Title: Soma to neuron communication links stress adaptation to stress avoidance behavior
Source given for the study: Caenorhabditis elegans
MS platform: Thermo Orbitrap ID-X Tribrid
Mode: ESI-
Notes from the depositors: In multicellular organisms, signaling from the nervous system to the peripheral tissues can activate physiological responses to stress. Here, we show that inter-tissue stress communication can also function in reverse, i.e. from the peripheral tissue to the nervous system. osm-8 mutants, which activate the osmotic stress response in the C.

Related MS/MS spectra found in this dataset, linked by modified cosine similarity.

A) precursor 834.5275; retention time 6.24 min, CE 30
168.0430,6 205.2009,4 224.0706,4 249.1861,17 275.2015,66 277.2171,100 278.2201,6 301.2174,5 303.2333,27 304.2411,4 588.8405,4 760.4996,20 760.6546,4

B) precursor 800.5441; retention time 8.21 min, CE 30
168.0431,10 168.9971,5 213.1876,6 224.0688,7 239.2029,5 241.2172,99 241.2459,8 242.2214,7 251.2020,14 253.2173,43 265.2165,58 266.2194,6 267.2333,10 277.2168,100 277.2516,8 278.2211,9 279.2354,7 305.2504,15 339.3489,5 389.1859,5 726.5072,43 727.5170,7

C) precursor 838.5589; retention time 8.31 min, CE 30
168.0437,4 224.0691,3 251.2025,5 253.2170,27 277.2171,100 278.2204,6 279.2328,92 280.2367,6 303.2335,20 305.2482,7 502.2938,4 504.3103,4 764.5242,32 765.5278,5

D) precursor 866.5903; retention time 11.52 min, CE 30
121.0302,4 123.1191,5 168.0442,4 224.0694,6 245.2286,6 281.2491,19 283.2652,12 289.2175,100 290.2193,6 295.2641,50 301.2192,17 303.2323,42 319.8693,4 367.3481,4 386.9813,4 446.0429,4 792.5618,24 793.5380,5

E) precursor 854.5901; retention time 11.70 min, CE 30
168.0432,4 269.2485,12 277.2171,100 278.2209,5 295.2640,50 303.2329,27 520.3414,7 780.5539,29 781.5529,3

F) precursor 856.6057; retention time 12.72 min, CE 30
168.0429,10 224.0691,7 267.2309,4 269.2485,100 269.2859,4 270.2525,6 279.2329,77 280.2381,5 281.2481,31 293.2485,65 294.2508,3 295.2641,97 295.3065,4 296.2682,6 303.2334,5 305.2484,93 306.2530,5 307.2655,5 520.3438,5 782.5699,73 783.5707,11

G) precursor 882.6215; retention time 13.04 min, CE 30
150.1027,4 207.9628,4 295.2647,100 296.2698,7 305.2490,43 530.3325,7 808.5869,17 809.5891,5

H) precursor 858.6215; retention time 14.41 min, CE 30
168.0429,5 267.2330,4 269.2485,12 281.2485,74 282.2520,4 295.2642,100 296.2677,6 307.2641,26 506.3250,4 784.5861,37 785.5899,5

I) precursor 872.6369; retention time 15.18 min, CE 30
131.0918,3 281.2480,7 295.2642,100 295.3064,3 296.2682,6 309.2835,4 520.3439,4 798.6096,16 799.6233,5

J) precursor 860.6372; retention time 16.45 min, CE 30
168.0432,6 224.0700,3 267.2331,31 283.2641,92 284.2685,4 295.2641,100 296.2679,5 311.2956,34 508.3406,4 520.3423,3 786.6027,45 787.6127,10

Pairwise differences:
H - E: 4.0314 (+H4)
E - C: 16.0312 (+CH4)
E - A: 20.0626 (+CH8)
D - E: 12.0002 (+C)
F - E: 2.0157 (+H2)
J - H: 2.0157 (+H2)
G - H: 24.0001 (+C2)
I - H: 14.0154 (+CH2)
C - B: 38.0148 (+C3H2)

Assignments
E: Level 3: PC 18:3_19:1 | C45H82NO8P | [M+CH3COO]-. Double-bond positions are not determined.
H: Level 3: PC 18:1_19:1 | C45H86NO8P | [M+CH3COO]-. Double-bond positions are not determined.
C: Fragments are those of a phosphatidylcholine. Mass fits PC 18:2_18:3, C44H78NO8P, as [M+CH3COO]-. Double-bond positions are not determined.
A: C46H77NO10P-; most likely C44H74NO8P as [M+CH3COO]-. No structure assigned. Likely class: Glycerophospholipids.
D: Composition C48H85NO10P-; not identified further. Likely class: Glycerophospholipids.
F: Level 3: PC 37:3 | C45H84NO8P | [M+CH3COO]-. Sum composition; the individual chains are not resolved.
J: Fragment formulas: 786.6027 C44H85NO8P-, 295.2641 C19H35O2-, 283.2641 C18H35O2-. Fragments are those of a phosphatidylcholine. Mass fits PC 37:1, C45H88NO8P, as [M+CH3COO]-.
G: PC 19:1_20:3, C47H86NO8P, [M+CH3COO]-; phosphatidylcholine by its class-specific fragments. Double-bond positions are not determined.
I: Main product ions: 295.2642 C19H35O2-, 281.2480 C18H33O2-. C48H91NO10P-; most likely C46H88NO8P as [M+CH3COO]-. No structure assigned. Likely class: Glycerophospholipids.
B: [M+CH3COO]- of PC 33:3, C41H76NO8P (rule-based lipid annotation). Sum composition; the individual chains are not resolved.
